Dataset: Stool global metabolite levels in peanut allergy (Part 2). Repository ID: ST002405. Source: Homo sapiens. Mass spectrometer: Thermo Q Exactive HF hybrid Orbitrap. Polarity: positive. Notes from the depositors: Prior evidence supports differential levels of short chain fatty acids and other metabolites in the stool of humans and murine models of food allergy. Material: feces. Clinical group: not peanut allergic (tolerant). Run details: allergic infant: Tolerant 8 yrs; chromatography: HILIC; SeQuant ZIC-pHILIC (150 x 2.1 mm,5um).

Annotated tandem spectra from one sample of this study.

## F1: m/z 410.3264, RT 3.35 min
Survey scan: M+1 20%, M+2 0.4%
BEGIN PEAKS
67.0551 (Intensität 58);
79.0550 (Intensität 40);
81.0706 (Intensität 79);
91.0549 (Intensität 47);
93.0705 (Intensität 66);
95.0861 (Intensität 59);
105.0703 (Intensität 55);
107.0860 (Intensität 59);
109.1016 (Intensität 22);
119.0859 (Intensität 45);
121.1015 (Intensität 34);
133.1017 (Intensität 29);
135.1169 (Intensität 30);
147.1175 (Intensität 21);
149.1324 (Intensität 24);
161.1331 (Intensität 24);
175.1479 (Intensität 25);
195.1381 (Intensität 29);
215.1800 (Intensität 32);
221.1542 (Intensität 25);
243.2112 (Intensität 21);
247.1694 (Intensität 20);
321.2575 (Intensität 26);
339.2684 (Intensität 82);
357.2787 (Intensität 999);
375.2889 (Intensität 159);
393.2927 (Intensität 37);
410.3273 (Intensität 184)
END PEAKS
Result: ChenoDeoxyCholic acid, C24H40O4, [M+NH4]+, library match (level 2). SMILES CC(CCC(=O)O)C1CCC2C3C(O)CC4CC(O)CCC4(C)C3CCC12C Could also be Deoxycholic acid (CC(CCC(=O)O)C1CCC2C3CCC4CC(O)CCC4(C)C3CC(O)C12C). (Lipids and lipid-like molecules > Steroids and steroid derivatives).
Fragment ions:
- 67.0551 C5H7+
- 79.0550 C6H7+
- 81.0706 C6H9+
- 91.0549 C7H7+
- 93.0705 C7H9+
- 95.0861 C7H11+
- 105.0703 C8H9+
- 107.0860 C8H11+
- 109.1016 C8H13+
- 119.0859 C9H11+
- 121.1015 C9H13+
- 133.1017 C10H13+
- 135.1169 C10H15+
- 147.1175 C11H15+
- 149.1324 C11H17+
- 161.1331 C12H17+
- 175.1479 C13H19+
- 195.1381 C12H19O2+
- 215.1800 C16H23+ loss of C8H21NO4
- 221.1542 C14H21O2+ loss of C10H23NO2
- 321.2575 C24H33+ loss of H11NO4
- 339.2684 C24H35O+ loss of H9NO3
- 357.2787 C24H37O2+ loss of 2 H2O + NH3
- 375.2889 C24H39O3+ loss of H2O + NH3
- 410.3273 C24H44NO4+ (precursor)

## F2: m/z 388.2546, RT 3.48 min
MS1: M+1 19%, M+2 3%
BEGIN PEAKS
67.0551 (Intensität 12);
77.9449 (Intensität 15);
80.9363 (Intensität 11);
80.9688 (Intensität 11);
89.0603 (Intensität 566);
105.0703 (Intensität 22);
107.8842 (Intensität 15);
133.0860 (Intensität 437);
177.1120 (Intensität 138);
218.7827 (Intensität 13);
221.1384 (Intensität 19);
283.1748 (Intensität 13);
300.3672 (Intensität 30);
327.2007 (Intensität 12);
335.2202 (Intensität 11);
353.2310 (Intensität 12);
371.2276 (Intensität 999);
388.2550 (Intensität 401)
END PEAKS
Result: Best structure, with high confidence: Octaethylene glycol, OCCOCCOCCOCCOCCOCCOCCOCCO (C16H34O9, [M+NH4]+). Likely class: Organooxygen compounds. Confidence 0.92.
Candidates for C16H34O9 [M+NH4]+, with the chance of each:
- Octaethylene glycol, OCCOCCOCCOCCOCCOCCOCCOCCO 0.92
- other 0.08
Fragment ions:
- 89.0603 C4H9O2+ (*CCOCCO)
- 133.0860 C6H13O3+ (*CCOCCOCCO)
- 177.1120 C8H17O4+ (*CCOCCOCCOCCO)
- 371.2276 C16H35O9+ loss of NH3
- 388.2550 C16H38NO9+ (precursor)

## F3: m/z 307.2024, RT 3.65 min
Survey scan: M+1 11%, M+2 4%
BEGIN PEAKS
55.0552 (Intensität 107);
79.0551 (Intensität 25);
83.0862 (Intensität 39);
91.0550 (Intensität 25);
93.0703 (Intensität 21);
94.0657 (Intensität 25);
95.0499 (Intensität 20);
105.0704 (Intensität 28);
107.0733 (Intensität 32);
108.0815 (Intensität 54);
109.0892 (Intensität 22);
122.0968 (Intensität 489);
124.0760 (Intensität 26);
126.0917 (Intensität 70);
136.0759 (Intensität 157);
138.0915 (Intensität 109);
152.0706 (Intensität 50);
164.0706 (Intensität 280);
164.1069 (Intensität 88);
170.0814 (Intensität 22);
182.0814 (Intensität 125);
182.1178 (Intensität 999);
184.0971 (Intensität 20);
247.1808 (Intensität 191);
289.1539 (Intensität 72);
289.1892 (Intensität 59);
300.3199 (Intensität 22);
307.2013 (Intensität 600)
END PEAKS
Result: Ion C17H27N2O3+, likely [M+H]+ of C17H26N2O3; structure open. Confidence 0.73.
Fragment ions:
- 55.0552 C4H7+
- 108.0815 C7H10N+ loss of C10H17NO3
- 122.0968 C8H12N+ loss of C9H15NO3
- 126.0917 C7H12NO+ loss of C10H15NO2
- 136.0759 C8H10NO+ loss of C9H17NO2
- 138.0915 C8H12NO+ loss of C9H15NO2
- 152.0706 C8H10NO2+ loss of C9H17NO
- 164.0706 C9H10NO2+ loss of C8H17NO
- 164.1069 C10H14NO+ loss of C7H13NO2
- 182.0814 C9H12NO3+ loss of C8H15N
- 182.1178 C10H16NO2+ loss of C7H11NO
- 247.1808 C15H23N2O+ loss of C2H4O2
- 307.2013 C17H27N2O3+ (precursor)

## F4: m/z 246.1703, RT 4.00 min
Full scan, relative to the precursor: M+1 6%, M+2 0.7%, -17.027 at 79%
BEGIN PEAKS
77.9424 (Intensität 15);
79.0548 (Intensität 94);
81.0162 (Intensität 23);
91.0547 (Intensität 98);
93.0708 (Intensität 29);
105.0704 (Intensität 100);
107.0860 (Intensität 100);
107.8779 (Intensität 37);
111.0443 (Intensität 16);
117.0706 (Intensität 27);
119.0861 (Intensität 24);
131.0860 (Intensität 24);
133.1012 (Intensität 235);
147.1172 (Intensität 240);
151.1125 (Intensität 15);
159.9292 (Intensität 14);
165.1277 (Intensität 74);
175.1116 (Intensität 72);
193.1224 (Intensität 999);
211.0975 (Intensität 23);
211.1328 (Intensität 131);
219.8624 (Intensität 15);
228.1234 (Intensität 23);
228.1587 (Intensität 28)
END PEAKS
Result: Ion C12H24NO4+, likely [M+NH4]+ of C12H20O4; structure open. Confidence 0.96.
Fragment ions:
- 79.0548 C6H7+ loss of C6H17NO4
- 91.0547 C7H7+ loss of C5H17NO4
- 105.0704 C8H9+ loss of C4H15NO4
- 107.0860 C8H11+ loss of C4H13NO4
- 133.1012 C10H13+ loss of C2H11NO4
- 147.1172 C11H15+ loss of CH9NO4
- 165.1277 C11H17O+ loss of CH7NO3
- 175.1116 C12H15O+ loss of H9NO3
- 193.1224 C12H17O2+ loss of 2 H2O + NH3
- 211.1328 C12H19O3+ loss of H2O + NH3

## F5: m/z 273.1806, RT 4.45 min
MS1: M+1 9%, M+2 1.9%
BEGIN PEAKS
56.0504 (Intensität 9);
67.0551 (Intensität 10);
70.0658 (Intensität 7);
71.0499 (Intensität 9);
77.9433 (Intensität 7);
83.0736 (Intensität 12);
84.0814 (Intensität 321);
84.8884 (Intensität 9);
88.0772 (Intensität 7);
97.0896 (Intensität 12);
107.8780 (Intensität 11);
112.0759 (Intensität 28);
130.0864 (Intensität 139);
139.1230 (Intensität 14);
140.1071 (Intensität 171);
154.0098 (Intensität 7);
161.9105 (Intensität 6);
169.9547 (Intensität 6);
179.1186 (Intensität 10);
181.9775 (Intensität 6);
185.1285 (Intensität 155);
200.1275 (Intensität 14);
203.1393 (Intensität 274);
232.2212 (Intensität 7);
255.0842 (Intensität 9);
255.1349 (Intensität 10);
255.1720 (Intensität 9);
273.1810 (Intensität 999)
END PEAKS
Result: Ion C13H25N2O4+, likely [M+H]+ of C13H24N2O4; structure open. Likely class: Carboxylic acids and derivatives. Confidence 0.98.
Candidates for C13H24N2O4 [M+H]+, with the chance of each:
- CCCC(=O)NC(CCCCNC(=O)CC)C(=O)O (in silico) 0.12
- CCCC(=O)NCCCCC(NC(=O)CC)C(=O)O (in silico) 0.07
- other 0.81
Fragment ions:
- 84.0814 C5H10N+ loss of C8H15NO4
- 112.0759 C6H10NO+ loss of C7H15NO3
- 130.0864 C6H12NO2+ loss of C7H13NO2
- 139.1230 C8H15N2+ loss of C5H10O4
- 140.1071 C8H14NO+ loss of C5H11NO3
- 185.1285 C9H17N2O2+ loss of C4H8O2
- 200.1275 C10H18NO3+ loss of C3H7NO
- 203.1393 C9H19N2O3+ loss of C4H6O
- 273.1810 C13H25N2O4+ (precursor)

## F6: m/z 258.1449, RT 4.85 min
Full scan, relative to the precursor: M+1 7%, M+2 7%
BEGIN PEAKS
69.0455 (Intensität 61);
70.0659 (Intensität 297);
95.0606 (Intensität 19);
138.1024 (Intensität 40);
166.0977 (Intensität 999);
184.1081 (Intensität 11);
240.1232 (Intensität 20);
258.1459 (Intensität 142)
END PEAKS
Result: C11H20N3O4+ fits the precursor and fragments; [M+H]+ of C11H19N3O4. Structure not assigned.
Fragment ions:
- 69.0455 C3H5N2+ loss of C8H15NO4
- 70.0659 C4H8N+ loss of C7H12N2O4
- 138.1024 C7H12N3+ loss of C4H8O4
- 166.0977 C8H12N3O+ loss of C3H8O3
- 258.1459 C11H20N3O4+ (precursor)

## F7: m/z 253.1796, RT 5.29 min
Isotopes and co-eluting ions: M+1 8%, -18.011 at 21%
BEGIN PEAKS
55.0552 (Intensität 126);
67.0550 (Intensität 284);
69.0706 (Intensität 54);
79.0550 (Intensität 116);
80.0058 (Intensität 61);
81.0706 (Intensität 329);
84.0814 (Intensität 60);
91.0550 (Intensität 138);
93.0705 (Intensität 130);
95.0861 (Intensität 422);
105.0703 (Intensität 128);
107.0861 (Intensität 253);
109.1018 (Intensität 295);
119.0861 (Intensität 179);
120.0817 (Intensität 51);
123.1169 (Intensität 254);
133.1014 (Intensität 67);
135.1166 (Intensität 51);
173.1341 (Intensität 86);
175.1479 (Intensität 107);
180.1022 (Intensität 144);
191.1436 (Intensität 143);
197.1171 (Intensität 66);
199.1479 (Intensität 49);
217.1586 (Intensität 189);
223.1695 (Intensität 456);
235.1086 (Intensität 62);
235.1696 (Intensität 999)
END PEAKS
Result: Ion C15H25O3+, likely [M+H]+ of C15H24O3; structure open. Confidence 0.84.
Fragment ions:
- 55.0552 C4H7+ loss of C11H18O3
- 67.0550 C5H7+ loss of C10H18O3
- 69.0706 C5H9+ loss of C10H16O3
- 79.0550 C6H7+ loss of C9H18O3
- 81.0706 C6H9+ loss of C9H16O3
- 91.0550 C7H7+ loss of C8H18O3
- 93.0705 C7H9+ loss of C8H16O3
- 95.0861 C7H11+ loss of C8H14O3
- 105.0703 C8H9+ loss of C7H16O3
- 107.0861 C8H11+ loss of C7H14O3
- 109.1018 C8H13+ loss of C7H12O3
- 119.0861 C9H11+ loss of C6H14O3
- 123.1169 C9H15+ loss of C6H10O3
- 133.1014 C10H13+ loss of C5H12O3
- 135.1166 C10H15+ loss of C5H10O3
- 175.1479 C13H19+ loss of C2H6O3
- 191.1436 C13H19O+ loss of C2H6O2
- 197.1171 C11H17O3+ loss of C4H8
- 199.1479 C15H19+ loss of 3 H2O
- 217.1586 C15H21O+ loss of 2 H2O
- 223.1695 C14H23O2+ loss of CH2O
- 235.1696 C15H23O2+ loss of H2O

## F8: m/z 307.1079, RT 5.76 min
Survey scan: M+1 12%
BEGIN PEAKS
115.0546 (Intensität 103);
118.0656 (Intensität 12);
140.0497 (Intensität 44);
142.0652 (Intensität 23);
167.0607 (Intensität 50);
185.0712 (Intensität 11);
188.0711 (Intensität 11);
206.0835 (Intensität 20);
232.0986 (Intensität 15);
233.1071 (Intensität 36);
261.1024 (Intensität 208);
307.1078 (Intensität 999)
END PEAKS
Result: Ion C18H15N2O3+, likely [M+H]+ of C18H14N2O3; structure open. Confidence 0.86.
Fragment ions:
- 115.0546 C9H7+ loss of C9H8N2O3
- 118.0656 C8H8N+ loss of C10H7NO3
- 140.0497 C10H6N+ loss of C8H9NO3
- 142.0652 C10H8N+ loss of C8H7NO3
- 167.0607 C11H7N2+ loss of C7H8O3
- 185.0712 C11H9N2O+ loss of C7H6O2
- 188.0711 C11H10NO2+ loss of C7H5NO
- 233.1071 C16H13N2+ loss of C2H2O3
- 261.1024 C17H13N2O+ loss of CH2O2
- 307.1078 C18H15N2O3+ (precursor)

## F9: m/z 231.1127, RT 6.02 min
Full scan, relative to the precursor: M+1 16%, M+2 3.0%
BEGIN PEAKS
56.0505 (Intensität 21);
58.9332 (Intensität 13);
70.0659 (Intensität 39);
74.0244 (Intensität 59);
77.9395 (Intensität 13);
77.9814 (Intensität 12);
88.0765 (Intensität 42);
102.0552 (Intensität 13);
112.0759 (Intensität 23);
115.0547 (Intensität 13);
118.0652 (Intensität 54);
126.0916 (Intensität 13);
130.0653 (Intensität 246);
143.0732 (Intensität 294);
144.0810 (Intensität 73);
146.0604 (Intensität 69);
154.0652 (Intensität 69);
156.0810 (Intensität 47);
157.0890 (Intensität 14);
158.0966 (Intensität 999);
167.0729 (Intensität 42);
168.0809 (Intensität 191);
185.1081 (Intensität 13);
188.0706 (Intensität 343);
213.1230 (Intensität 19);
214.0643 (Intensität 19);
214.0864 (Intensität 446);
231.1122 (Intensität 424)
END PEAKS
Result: [M+H]+, C13H14N2O2, CC1NC(C(=O)O)Cc2c1[nH]c1ccccc21, Tetrahydroharman-3-carboxylic acid [level 2]. (Alkaloids and derivatives / Harmala alkaloids).
Fragment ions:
- 56.0505 C3H6N+ loss of C10H9NO2
- 74.0244 C2H4NO2+ loss of C11H11N
- 102.0552 C4H8NO2+ loss of C9H7N
- 115.0547 C9H7+ loss of C4H8N2O2
- 118.0652 C8H8N+ loss of C5H7NO2
- 130.0653 C9H8N+ indolylmethyl (quinolinium)
- 143.0732 C10H9N+•
- 144.0810 C10H10N+ loss of C3H5NO2
- 146.0604 C9H8NO+ loss of C4H7NO
- 154.0652 C11H8N+ loss of C2H7NO2
- 156.0810 C11H10N+ loss of C2H5NO2
- 158.0966 C11H12N+ loss of C2H3NO2
- 168.0809 C12H10N+ loss of CH5NO2
- 185.1081 C12H13N2+ loss of CH2O2
- 188.0706 C11H10NO2+ loss of C2H5N
- 214.0864 C13H12NO2+ loss of NH3
- 231.1122 C13H15N2O2+ (precursor)

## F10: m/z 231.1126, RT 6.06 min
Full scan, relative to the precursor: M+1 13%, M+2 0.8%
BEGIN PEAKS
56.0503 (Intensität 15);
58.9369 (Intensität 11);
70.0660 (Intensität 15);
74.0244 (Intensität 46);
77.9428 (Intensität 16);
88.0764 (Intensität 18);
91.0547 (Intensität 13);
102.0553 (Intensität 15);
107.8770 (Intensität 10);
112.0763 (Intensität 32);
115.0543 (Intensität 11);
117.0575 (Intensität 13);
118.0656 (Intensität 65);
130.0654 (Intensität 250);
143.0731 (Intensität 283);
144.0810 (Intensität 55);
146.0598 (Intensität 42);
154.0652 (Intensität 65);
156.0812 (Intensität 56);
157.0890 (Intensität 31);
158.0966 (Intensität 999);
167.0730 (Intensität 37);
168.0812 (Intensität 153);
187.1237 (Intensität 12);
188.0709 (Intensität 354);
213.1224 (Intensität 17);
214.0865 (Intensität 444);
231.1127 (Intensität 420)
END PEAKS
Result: C13H14N2O2, seen as [M+H]+. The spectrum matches Tetrahydroharman-3-carboxylic acid, CC1NC(C(=O)O)Cc2c1[nH]c1ccccc21 (MSI level 2). Class: Alkaloids and derivatives > Harmala alkaloids.
Fragment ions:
- 56.0503 C3H6N+ loss of C10H9NO2
- 74.0244 C2H4NO2+ loss of C11H11N
- 102.0553 C4H8NO2+ loss of C9H7N
- 115.0543 C9H7+ loss of C4H8N2O2
- 118.0656 C8H8N+ loss of C5H7NO2
- 130.0654 C9H8N+ indolylmethyl (quinolinium)
- 143.0731 C10H9N+•
- 144.0810 C10H10N+ loss of C3H5NO2
- 146.0598 C9H8NO+ loss of C4H7NO
- 154.0652 C11H8N+ loss of C2H7NO2
- 156.0812 C11H10N+ loss of C2H5NO2
- 158.0966 C11H12N+ loss of C2H3NO2
- 168.0812 C12H10N+ loss of CH5NO2
- 187.1237 C12H15N2+ loss of CO2
- 188.0709 C11H10NO2+ loss of C2H5N
- 214.0865 C13H12NO2+ loss of NH3
- 231.1127 C13H15N2O2+ (precursor)

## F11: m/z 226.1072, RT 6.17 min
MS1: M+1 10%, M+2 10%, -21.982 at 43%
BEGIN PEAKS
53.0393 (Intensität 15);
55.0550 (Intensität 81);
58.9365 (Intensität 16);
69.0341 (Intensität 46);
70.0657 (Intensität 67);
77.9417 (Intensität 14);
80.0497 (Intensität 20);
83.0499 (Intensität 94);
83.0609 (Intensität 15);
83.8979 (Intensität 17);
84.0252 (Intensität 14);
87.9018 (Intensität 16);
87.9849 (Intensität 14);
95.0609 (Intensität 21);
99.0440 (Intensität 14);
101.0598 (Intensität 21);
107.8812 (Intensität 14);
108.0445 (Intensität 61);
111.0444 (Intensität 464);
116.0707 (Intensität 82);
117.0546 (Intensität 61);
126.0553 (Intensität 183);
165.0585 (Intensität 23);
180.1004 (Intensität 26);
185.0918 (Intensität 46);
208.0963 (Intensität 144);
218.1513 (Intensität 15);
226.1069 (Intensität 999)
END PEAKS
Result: Ion C11H16NO4+, likely [M+H]+ of C11H15NO4; structure open. Confidence 0.92.
Candidates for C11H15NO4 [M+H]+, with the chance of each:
- O=C(O)C1CCCN1Cc1ccc(CO)o1 0.45
- other 0.55
Fragment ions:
- 55.0550 C4H7+ loss of C7H9NO4
- 69.0341 C4H5O+ loss of C7H11NO3
- 70.0657 C4H8N+ loss of C7H8O4
- 80.0497 C5H6N+ loss of C6H10O4
- 83.0499 C5H7O+ loss of C6H9NO3
- 101.0598 C5H9O2+ loss of C6H7NO2
- 108.0445 C6H6NO+ loss of C5H10O3
- 111.0444 C6H7O2+ loss of C5H9NO2
- 116.0707 C5H10NO2+ loss of C6H6O2
- 117.0546 C5H9O3+ loss of C6H7NO
- 126.0553 C6H8NO2+ loss of C5H8O2
- 208.0963 C11H14NO3+ loss of H2O
- 226.1069 C11H16NO4+ (precursor)

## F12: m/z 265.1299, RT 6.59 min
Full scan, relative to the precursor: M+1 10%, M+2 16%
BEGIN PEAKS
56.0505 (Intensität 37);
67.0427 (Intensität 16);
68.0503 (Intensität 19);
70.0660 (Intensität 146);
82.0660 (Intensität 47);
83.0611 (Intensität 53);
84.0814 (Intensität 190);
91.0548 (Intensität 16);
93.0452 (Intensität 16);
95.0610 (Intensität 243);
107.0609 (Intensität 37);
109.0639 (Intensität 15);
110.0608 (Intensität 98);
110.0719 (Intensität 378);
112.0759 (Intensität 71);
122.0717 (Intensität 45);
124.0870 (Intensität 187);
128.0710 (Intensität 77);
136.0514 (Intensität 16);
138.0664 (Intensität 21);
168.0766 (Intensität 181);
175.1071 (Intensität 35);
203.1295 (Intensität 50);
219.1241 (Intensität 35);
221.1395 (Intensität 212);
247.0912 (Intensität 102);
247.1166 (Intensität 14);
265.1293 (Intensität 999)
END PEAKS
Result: Best ion formula, uncertain: C12H17N4O3+. Confidence 0.76.
Fragment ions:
- 56.0505 C3H6N+
- 68.0503 C4H6N+ loss of C8H11N3O3
- 70.0660 C4H8N+ loss of C8H9N3O3
- 82.0660 C5H8N+ loss of C7H9N3O3
- 83.0611 C4H7N2+ loss of C8H10N2O3
- 84.0814 C5H10N+ loss of C7H7N3O3
- 91.0548 C7H7+ loss of C5H10N4O3
- 93.0452 C5H5N2+ loss of C7H12N2O3
- 95.0610 C5H7N2+ loss of C7H10N2O3
- 107.0609 C6H7N2+ loss of C6H10N2O3
- 110.0608 C6H8NO+ loss of C6H9N3O2
- 110.0719 C5H8N3+ loss of C7H9NO3
- 122.0717 C6H8N3+ loss of C6H9NO3
- 124.0870 C6H10N3+ loss of C6H7NO3
- 128.0710 C6H10NO2+ loss of C6H7N3O
- 136.0514 C6H6N3O+ loss of C6H11NO2
- 138.0664 C6H8N3O+ loss of C6H9NO2
- 168.0766 C7H10N3O2+ loss of C5H7NO
- 203.1295 C11H15N4+ loss of CH2O3
- 219.1241 C11H15N4O+ loss of CH2O2
- 265.1293 C12H17N4O3+ (precursor)

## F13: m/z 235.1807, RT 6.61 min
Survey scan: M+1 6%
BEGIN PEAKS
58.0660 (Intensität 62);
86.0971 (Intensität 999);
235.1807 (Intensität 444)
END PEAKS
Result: Ion C14H23N2O+, likely [M+H]+ of C14H22N2O; structure open. Confidence 0.99.
Fragment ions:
- 58.0660 C3H8N+ loss of C11H15NO
- 86.0971 C5H12N+ loss of C9H11NO
- 235.1807 C14H23N2O+ (precursor)

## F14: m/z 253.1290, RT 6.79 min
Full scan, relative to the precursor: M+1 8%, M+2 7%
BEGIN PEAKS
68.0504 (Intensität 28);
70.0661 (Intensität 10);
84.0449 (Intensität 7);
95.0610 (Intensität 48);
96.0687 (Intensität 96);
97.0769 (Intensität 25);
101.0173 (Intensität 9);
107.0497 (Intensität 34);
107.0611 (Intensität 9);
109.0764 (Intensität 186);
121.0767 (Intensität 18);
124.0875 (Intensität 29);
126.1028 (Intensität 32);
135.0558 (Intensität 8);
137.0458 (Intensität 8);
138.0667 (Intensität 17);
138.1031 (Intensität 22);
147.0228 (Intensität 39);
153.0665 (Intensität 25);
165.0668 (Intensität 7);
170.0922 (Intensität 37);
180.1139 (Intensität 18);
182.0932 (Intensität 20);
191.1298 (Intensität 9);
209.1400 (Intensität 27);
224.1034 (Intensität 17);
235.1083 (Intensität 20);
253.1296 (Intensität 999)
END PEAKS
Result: Ion C11H17N4O3+, likely [M+H]+ of C11H16N4O3; structure open. Likely class: Carboxylic acids and derivatives. Confidence 0.91.
Candidates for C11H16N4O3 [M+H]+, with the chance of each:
- Cn1cncc1CC(NC(=O)C1CNC1)C(=O)O (in silico) 0.21
- other 0.79
Fragment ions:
- 68.0504 C4H6N+ loss of C7H11N3O3
- 70.0661 C4H8N+ loss of C7H9N3O3
- 95.0610 C5H7N2+ loss of C6H10N2O3
- 97.0769 C5H9N2+ loss of C6H8N2O3
- 107.0497 C7H7O+ loss of C4H10N4O2
- 107.0611 C6H7N2+ loss of C5H10N2O3
- 109.0764 C6H9N2+ loss of C5H8N2O3
- 121.0767 C7H9N2+ loss of C4H8N2O3
- 124.0875 C6H10N3+ loss of C5H7NO3
- 126.1028 C6H12N3+ loss of C5H5NO3
- 135.0558 C7H7N2O+ loss of C4H10N2O2
- 137.0458 C5H5N4O+ loss of C6H12O2
- 138.0667 C6H8N3O+ loss of C5H9NO2
- 138.1031 C7H12N3+ loss of C4H5NO3
- 153.0665 C7H9N2O2+ loss of C4H8N2O
- 170.0922 C7H12N3O2+ loss of C4H5NO
- 180.1139 C9H14N3O+ loss of C2H3NO2
- 182.0932 C8H12N3O2+ loss of C3H5NO
- 191.1298 C10H15N4+ loss of CH2O3
- 209.1400 C10H17N4O+ loss of CO2
- 224.1034 C10H14N3O3+ loss of CH3N
- 253.1296 C11H17N4O3+ (precursor)

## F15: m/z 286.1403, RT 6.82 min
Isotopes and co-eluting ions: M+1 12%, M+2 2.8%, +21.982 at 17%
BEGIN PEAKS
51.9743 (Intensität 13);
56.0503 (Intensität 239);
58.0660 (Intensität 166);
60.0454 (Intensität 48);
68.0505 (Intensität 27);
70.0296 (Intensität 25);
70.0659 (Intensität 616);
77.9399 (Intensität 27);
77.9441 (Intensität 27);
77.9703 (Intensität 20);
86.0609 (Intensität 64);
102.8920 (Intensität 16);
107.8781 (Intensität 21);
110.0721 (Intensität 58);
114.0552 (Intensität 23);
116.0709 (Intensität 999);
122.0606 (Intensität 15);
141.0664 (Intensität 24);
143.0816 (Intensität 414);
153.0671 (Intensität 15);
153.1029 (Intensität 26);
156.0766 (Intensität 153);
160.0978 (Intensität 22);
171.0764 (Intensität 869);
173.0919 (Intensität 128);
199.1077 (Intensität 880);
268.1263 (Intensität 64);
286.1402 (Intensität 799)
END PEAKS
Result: Ion C12H20N3O5+, likely [M+H]+ of C12H19N3O5; structure open. Confidence 0.85.
Candidates, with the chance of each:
- CC=C(NC(=O)C(N)CO)C(=O)N1CCCC1C(=O)O as [M+H]+ (in silico) 0.06
- Ser-Thr-Pro, CC(O)C(NC(=O)C(N)CO)C(=O)N1CCCC1C(=O)O as [M+H-H2O]+ 0.06
- other 0.88
Fragment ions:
- 56.0503 C3H6N+
- 58.0660 C3H8N+
- 60.0454 C2H6NO+
- 70.0659 C4H8N+
- 86.0609 C4H8NO+
- 110.0721 C5H8N3+ loss of C7H12O5
- 116.0709 C5H10NO2+ loss of C7H10N2O3
- 143.0816 C6H11N2O2+ loss of C6H9NO3
- 156.0766 C6H10N3O2+ loss of C6H10O3
- 171.0764 C7H11N2O3+ loss of C5H9NO2
- 173.0919 C7H13N2O3+ loss of C5H7NO2
- 199.1077 C9H15N2O3+ loss of C3H5NO2
- 286.1402 C12H20N3O5+ (precursor)

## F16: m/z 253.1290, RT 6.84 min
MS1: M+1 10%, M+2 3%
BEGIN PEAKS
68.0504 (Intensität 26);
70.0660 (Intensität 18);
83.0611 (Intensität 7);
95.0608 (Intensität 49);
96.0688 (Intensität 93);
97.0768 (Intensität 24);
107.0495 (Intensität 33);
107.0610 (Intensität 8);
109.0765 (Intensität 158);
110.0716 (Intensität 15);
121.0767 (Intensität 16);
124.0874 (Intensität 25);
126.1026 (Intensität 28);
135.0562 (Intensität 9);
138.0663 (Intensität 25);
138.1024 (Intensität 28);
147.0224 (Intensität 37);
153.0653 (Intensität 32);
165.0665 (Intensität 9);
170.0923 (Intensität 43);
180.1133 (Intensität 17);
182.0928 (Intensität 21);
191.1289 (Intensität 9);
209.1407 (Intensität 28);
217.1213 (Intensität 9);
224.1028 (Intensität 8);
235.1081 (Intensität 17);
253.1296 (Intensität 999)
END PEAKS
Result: Ion C11H17N4O3+, likely [M+H]+ of C11H16N4O3; structure open. Likely class: Carboxylic acids and derivatives. Confidence 0.91.
Candidates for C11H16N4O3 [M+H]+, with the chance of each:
- Cn1cncc1CC(NC(=O)C1CNC1)C(=O)O (in silico) 0.21
- other 0.79
Fragment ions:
- 68.0504 C4H6N+ loss of C7H11N3O3
- 70.0660 C4H8N+ loss of C7H9N3O3
- 83.0611 C4H7N2+ loss of C7H10N2O3
- 95.0608 C5H7N2+ loss of C6H10N2O3
- 97.0768 C5H9N2+ loss of C6H8N2O3
- 107.0495 C7H7O+ loss of C4H10N4O2
- 107.0610 C6H7N2+ loss of C5H10N2O3
- 109.0765 C6H9N2+ loss of C5H8N2O3
- 110.0716 C5H8N3+ loss of C6H9NO3
- 121.0767 C7H9N2+ loss of C4H8N2O3
- 124.0874 C6H10N3+ loss of C5H7NO3
- 126.1026 C6H12N3+ loss of C5H5NO3
- 135.0562 C7H7N2O+ loss of C4H10N2O2
- 138.0663 C6H8N3O+ loss of C5H9NO2
- 138.1024 C7H12N3+ loss of C4H5NO3
- 153.0653 C7H9N2O2+ loss of C4H8N2O
- 165.0665 C8H9N2O2+ loss of C3H8N2O
- 170.0923 C7H12N3O2+ loss of C4H5NO
- 180.1133 C9H14N3O+ loss of C2H3NO2
- 182.0928 C8H12N3O2+ loss of C3H5NO
- 191.1289 C10H15N4+ loss of CH2O3
- 209.1407 C10H17N4O+ loss of CO2
- 224.1028 C10H14N3O3+ loss of CH3N
- 253.1296 C11H17N4O3+ (precursor)

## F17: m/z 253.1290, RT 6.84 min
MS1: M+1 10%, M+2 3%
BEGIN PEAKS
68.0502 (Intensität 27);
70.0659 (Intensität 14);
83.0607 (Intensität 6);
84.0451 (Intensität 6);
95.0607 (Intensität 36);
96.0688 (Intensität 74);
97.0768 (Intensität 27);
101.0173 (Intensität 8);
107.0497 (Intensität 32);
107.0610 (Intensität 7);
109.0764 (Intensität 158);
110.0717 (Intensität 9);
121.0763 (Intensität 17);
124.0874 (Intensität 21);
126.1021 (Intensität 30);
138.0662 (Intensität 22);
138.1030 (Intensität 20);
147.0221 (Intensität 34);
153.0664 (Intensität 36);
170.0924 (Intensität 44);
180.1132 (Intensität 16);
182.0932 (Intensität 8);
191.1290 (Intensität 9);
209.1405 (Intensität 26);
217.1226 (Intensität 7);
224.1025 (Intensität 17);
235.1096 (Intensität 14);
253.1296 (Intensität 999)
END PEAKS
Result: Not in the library, but it fragments like Anserine (Cn1cncc1CC(N=C(O)CCN)C(=O)O) offset by +12.0000 = +C. So [M+H]+ of C11H16N4O3. Treat the relationship as a lead only.
Fragment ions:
- 68.0502 C4H6N+ loss of C7H11N3O3
- 70.0659 C4H8N+ loss of C7H9N3O3
- 83.0607 C4H7N2+ loss of C7H10N2O3
- 84.0451 C4H6NO+ loss of C7H11N3O2
- 95.0607 C5H7N2+ loss of C6H10N2O3
- 97.0768 C5H9N2+ loss of C6H8N2O3
- 107.0610 C6H7N2+ loss of C5H10N2O3
- 109.0764 C6H9N2+ loss of C5H8N2O3
- 121.0763 C7H9N2+ loss of C4H8N2O3
- 124.0874 C6H10N3+ loss of C5H7NO3
- 126.1021 C6H12N3+ loss of C5H5NO3
- 138.1030 C7H12N3+ loss of C4H5NO3
- 153.0664 C7H9N2O2+ loss of C4H8N2O
- 170.0924 C7H12N3O2+ loss of C4H5NO
- 180.1132 C9H14N3O+ loss of C2H3NO2
- 182.0932 C8H12N3O2+ loss of C3H5NO
- 191.1290 C10H15N4+ loss of CH2O3
- 209.1405 C10H17N4O+ loss of CO2
- 224.1025 C10H14N3O3+ loss of CH3N
- 253.1296 C11H17N4O3+ (precursor)

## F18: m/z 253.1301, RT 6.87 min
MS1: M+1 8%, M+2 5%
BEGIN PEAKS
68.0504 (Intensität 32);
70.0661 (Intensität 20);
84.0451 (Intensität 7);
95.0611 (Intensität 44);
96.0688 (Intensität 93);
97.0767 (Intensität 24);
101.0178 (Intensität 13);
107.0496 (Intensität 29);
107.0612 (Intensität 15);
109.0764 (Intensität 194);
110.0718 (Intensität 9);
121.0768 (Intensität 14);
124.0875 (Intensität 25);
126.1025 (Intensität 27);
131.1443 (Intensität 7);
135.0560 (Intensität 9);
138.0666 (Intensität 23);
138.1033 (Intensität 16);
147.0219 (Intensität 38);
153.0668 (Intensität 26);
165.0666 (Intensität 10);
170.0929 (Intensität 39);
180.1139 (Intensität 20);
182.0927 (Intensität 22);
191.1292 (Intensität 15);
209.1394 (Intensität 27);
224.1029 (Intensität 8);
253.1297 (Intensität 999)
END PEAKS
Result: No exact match. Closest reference: Anserine, Cn1cncc1CC(N=C(O)CCN)C(=O)O ([M+H]+ 241.1295), shifted by +12.0000 (+C). Likely C11H16N4O3, observed as [M+H]+. The link is tentative.
Fragment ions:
- 68.0504 C4H6N+ loss of C7H11N3O3
- 70.0661 C4H8N+ loss of C7H9N3O3
- 84.0451 C4H6NO+ loss of C7H11N3O2
- 95.0611 C5H7N2+ loss of C6H10N2O3
- 97.0767 C5H9N2+ loss of C6H8N2O3
- 107.0612 C6H7N2+ loss of C5H10N2O3
- 109.0764 C6H9N2+ loss of C5H8N2O3
- 121.0768 C7H9N2+ loss of C4H8N2O3
- 124.0875 C6H10N3+ loss of C5H7NO3
- 126.1025 C6H12N3+ loss of C5H5NO3
- 135.0560 C7H7N2O+ loss of C4H10N2O2
- 138.1033 C7H12N3+ loss of C4H5NO3
- 153.0668 C7H9N2O2+ loss of C4H8N2O
- 165.0666 C8H9N2O2+ loss of C3H8N2O
- 170.0929 C7H12N3O2+ loss of C4H5NO
- 180.1139 C9H14N3O+ loss of C2H3NO2
- 182.0927 C8H12N3O2+ loss of C3H5NO
- 191.1292 C10H15N4+ loss of CH2O3
- 209.1394 C10H17N4O+ loss of CO2
- 224.1029 C10H14N3O3+ loss of CH3N
- 253.1297 C11H17N4O3+ (precursor)

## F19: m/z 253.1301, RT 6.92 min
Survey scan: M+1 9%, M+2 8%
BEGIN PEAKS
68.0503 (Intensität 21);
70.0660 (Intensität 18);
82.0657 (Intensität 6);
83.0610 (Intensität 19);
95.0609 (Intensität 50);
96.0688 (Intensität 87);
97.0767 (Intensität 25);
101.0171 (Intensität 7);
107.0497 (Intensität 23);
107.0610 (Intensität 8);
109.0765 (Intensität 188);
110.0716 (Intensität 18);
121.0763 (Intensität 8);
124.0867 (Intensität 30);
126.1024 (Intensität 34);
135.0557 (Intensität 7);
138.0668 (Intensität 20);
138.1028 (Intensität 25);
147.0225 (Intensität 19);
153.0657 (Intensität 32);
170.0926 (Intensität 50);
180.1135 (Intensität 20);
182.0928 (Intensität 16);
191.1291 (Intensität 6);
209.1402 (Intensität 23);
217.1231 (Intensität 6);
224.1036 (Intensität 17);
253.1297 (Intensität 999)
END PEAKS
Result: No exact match. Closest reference: Anserine, Cn1cncc1CC(N=C(O)CCN)C(=O)O ([M+H]+ 241.1295), shifted by +12.0000 (+C). Likely C11H16N4O3, observed as [M+H]+. The link is tentative.
Fragment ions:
- 68.0503 C4H6N+ loss of C7H11N3O3
- 70.0660 C4H8N+ loss of C7H9N3O3
- 82.0657 C5H8N+ loss of C6H9N3O3
- 83.0610 C4H7N2+ loss of C7H10N2O3
- 95.0609 C5H7N2+ loss of C6H10N2O3
- 97.0767 C5H9N2+ loss of C6H8N2O3
- 107.0610 C6H7N2+ loss of C5H10N2O3
- 109.0765 C6H9N2+ loss of C5H8N2O3
- 121.0763 C7H9N2+ loss of C4H8N2O3
- 124.0867 C6H10N3+ loss of C5H7NO3
- 126.1024 C6H12N3+ loss of C5H5NO3
- 135.0557 C7H7N2O+ loss of C4H10N2O2
- 138.1028 C7H12N3+ loss of C4H5NO3
- 153.0657 C7H9N2O2+ loss of C4H8N2O
- 170.0926 C7H12N3O2+ loss of C4H5NO
- 180.1135 C9H14N3O+ loss of C2H3NO2
- 182.0928 C8H12N3O2+ loss of C3H5NO
- 191.1291 C10H15N4+ loss of CH2O3
- 209.1402 C10H17N4O+ loss of CO2
- 224.1036 C10H14N3O3+ loss of CH3N
- 253.1297 C11H17N4O3+ (precursor)

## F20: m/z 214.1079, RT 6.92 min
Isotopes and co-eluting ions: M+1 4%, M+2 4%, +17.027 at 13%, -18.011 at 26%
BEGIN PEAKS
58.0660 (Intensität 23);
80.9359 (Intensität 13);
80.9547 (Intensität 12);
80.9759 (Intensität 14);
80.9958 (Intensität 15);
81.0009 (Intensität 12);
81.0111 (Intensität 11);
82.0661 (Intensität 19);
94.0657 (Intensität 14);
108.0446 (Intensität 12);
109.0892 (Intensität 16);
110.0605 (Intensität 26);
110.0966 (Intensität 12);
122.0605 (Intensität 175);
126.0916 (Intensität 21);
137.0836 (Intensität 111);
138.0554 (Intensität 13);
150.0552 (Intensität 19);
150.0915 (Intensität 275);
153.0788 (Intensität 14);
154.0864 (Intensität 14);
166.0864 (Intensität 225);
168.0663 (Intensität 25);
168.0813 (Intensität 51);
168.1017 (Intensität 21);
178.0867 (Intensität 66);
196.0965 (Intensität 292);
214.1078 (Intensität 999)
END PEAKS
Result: The ion is C10H16NO4+. Confidence 0.93.
Fragment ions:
- 58.0660 C3H8N+ loss of C7H8O4
- 82.0661 C5H8N+ loss of C5H8O4
- 94.0657 C6H8N+ loss of C4H8O4
- 108.0446 C6H6NO+ loss of C4H10O3
- 110.0605 C6H8NO+ loss of C4H8O3
- 122.0605 C7H8NO+ loss of C3H8O3
- 126.0916 C7H12NO+ loss of C3H4O3
- 137.0836 C8H11NO+•
- 138.0554 C7H8NO2+ loss of C3H8O2
- 150.0552 C8H8NO2+ loss of C2H8O2
- 150.0915 C9H12NO+ loss of CH2O2 + H2O
- 154.0864 C8H12NO2+ loss of C2H4O2
- 166.0864 C9H12NO2+ loss of CH4O2
- 168.0663 C8H10NO3+ loss of C2H6O
- 168.1017 C9H14NO2+ loss of CH2O2
- 178.0867 C10H12NO2+ loss of 2 H2O
- 196.0965 C10H14NO3+ loss of H2O
- 214.1078 C10H16NO4+ (precursor)

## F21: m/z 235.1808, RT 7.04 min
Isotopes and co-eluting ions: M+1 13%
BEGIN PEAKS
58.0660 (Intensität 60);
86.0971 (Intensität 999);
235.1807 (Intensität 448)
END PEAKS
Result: Ion C14H23N2O+, likely [M+H]+ of C14H22N2O; structure open. Confidence 0.99.
Fragment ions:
- 58.0660 C3H8N+ loss of C11H15NO
- 86.0971 C5H12N+ loss of C9H11NO
- 235.1807 C14H23N2O+ (precursor)

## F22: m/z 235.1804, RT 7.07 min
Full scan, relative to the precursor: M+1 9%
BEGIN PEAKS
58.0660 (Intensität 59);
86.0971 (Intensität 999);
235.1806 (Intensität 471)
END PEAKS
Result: Ion C14H23N2O+, likely [M+H]+ of C14H22N2O; structure open. Confidence 0.99.
Fragment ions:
- 58.0660 C3H8N+ loss of C11H15NO
- 86.0971 C5H12N+ loss of C9H11NO
- 235.1806 C14H23N2O+ (precursor)
